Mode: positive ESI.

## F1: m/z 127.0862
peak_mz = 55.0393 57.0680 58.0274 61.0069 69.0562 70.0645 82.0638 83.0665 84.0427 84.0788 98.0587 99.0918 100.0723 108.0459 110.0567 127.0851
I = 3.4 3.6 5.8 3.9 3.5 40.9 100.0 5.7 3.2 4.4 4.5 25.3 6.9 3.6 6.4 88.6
Composition C6H11N2O+; not identified further. Confidence 1.00. It comes off at 31 s.
Ranked candidates for C6H10N2O [M+H]+: 1,3,5,6,7,7a-hexahydropyrrolo[1,2-a]imidazol-2-one, O=C1CN2CCCC2N1, p=0.07 | 2,3,5,6,7,7a-hexahydropyrrolo[1,2-c]imidazol-1-one, O=C1NCN2CCCC12, p=0.03 | none of these, p=0.90
Peaks: 127.0851 = C6H11N2O+ precursor | 99.0918 = C5H11N2+ | 98.0587 = C5H8NO+ | 82.0638 = C5H8N+ | 70.0645 = C4H8N+ | 58.0274 = C2H4NO+

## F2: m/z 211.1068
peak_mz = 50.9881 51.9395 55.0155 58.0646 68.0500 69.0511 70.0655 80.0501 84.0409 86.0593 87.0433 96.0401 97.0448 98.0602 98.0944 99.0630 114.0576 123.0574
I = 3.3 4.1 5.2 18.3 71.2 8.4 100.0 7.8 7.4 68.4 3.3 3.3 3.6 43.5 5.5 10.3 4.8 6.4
C10H15N2O3+; most likely C10H14N2O3 as [M+H]+. No structure assigned. Likely class: Carboxylic acids and derivatives. Confidence 0.97. It comes off at 32 s.
Ranked candidates for C10H14N2O3 [M+H]+: Cyclic-Pro-hyp, O=C1C2CC(O)CN2C(=O)C2CCCN12, p=0.47 | none of these, p=0.53
Peaks: 98.0602 = C5H8NO+ | 86.0593 = C4H8NO+ | 80.0501 = C5H6N+ | 70.0655 = C4H8N+ | 68.0500 = C4H6N+ | 58.0646 = C3H8N+

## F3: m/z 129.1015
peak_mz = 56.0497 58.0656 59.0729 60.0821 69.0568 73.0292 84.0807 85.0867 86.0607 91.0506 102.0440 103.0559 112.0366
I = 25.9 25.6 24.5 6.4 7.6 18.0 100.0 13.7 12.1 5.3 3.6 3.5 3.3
Composition C6H13N2O+; not identified further. Likely class: Carboxylic acids and derivatives. Confidence 0.99. It comes off at 46 s.
Ranked candidates for C6H12N2O [M+H]+: NC1CCCCNC1=O, p=0.37 | Piperidine-2-carboxamide, NC(=O)C1CCCCN1, p=0.03 | none of these, p=0.60
Peaks: 86.0607 = C4H8NO+ | 84.0807 = C5H10N+ | 60.0821 = C3H10N+ | 58.0656 = C3H8N+ | 56.0497 = C3H6N+

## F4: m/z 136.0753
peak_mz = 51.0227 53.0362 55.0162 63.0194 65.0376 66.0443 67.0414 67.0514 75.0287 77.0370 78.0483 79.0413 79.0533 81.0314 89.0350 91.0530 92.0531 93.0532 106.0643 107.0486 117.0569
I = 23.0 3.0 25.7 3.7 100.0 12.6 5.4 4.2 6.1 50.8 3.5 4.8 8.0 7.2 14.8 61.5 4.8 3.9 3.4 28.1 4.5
Composition C8H10NO+; not identified further. Possibly formed in the source. Confidence 1.00. It comes off at 58 s.
Peaks: 107.0486 = C7H7O+ | 91.0530 = C7H7+ | 79.0533 = C6H7+ | 77.0370 = C6H5+ | 65.0376 = C5H5+ | 55.0162 = C3H3O+ | 51.0227 = C4H3+

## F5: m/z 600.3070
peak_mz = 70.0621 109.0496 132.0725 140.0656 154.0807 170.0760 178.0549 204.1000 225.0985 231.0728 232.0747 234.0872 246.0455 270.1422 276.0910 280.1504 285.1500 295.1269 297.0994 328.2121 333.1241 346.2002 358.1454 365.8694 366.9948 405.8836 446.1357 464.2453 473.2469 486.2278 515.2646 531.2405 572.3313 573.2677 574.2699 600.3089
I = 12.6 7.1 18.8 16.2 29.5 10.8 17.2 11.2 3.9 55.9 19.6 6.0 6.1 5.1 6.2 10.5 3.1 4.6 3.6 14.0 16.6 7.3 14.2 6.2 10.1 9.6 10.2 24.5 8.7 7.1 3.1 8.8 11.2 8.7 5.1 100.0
No confident match or formula. It comes off at 83 s.

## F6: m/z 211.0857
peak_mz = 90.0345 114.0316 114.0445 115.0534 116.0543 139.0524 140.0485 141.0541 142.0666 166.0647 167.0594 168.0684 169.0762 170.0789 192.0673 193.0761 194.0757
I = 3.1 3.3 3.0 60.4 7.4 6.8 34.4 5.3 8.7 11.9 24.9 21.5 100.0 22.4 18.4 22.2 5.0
C13H11N2O+; most likely C13H10N2O as [M+H]+. No structure assigned. Confidence 0.89. It comes off at 117 s.
Peaks: 193.0761 = C13H9N2+ | 169.0762 = C11H9N2+ | 167.0594 = C11H7N2+ | 166.0647 = C12H8N+ | 140.0485 = C10H6N+ | 139.0524 = C11H7+ | 115.0534 = C9H7+

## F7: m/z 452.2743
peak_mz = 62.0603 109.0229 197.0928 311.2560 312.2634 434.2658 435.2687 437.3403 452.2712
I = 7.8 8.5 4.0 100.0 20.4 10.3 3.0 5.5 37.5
Lipid: LPE 16:1 (C21H42NO7P, [M+H]+). It comes off at 125 s.
Peaks: 452.2712 = C21H43NO7P+ precursor | 434.2658 = C21H41NO6P+ | 311.2560 = C19H35O3+ | 197.0928 = C7H18O4P+ | 62.0603 = C2H8NO+

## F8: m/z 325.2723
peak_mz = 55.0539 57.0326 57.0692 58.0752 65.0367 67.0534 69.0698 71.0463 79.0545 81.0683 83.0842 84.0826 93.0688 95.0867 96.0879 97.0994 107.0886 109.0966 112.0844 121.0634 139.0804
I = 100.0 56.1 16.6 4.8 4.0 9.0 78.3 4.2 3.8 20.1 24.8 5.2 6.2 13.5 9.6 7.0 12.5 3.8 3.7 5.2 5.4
Composition C20H37O3+; not identified further. Confidence 0.99. It comes off at 132 s.
Peaks: 121.0634 = C8H9O+ | 97.0994 = C7H13+ | 95.0867 = C7H11+ | 93.0688 = C7H9+ | 83.0842 = C6H11+ | 81.0683 = C6H9+ | 69.0698 = C5H9+ | 67.0534 = C5H7+ | 65.0367 = C5H5+ | 57.0692 = C4H9+ | 57.0326 = C3H5O+ | 55.0539 = C4H7+

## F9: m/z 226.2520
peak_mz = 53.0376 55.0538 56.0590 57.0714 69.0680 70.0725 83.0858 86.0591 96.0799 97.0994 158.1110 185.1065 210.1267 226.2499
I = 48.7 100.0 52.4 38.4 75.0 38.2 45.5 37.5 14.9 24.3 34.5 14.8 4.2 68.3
Composition C15H32N+; not identified further. Confidence 0.93. It comes off at 133 s.
Peaks: 226.2499 = C15H32N+ precursor | 97.0994 = C7H13+ | 83.0858 = C6H11+ | 69.0680 = C5H9+ | 55.0538 = C4H7+ | 53.0376 = C4H5+

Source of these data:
Species: Antarctic bacteria
Acquired on: Agilent QTOF
Study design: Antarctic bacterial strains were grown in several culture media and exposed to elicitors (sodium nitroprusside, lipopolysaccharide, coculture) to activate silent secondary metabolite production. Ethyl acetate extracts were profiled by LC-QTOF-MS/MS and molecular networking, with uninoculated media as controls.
Run details: treatment: untreated control; medium: YEME
Dataset: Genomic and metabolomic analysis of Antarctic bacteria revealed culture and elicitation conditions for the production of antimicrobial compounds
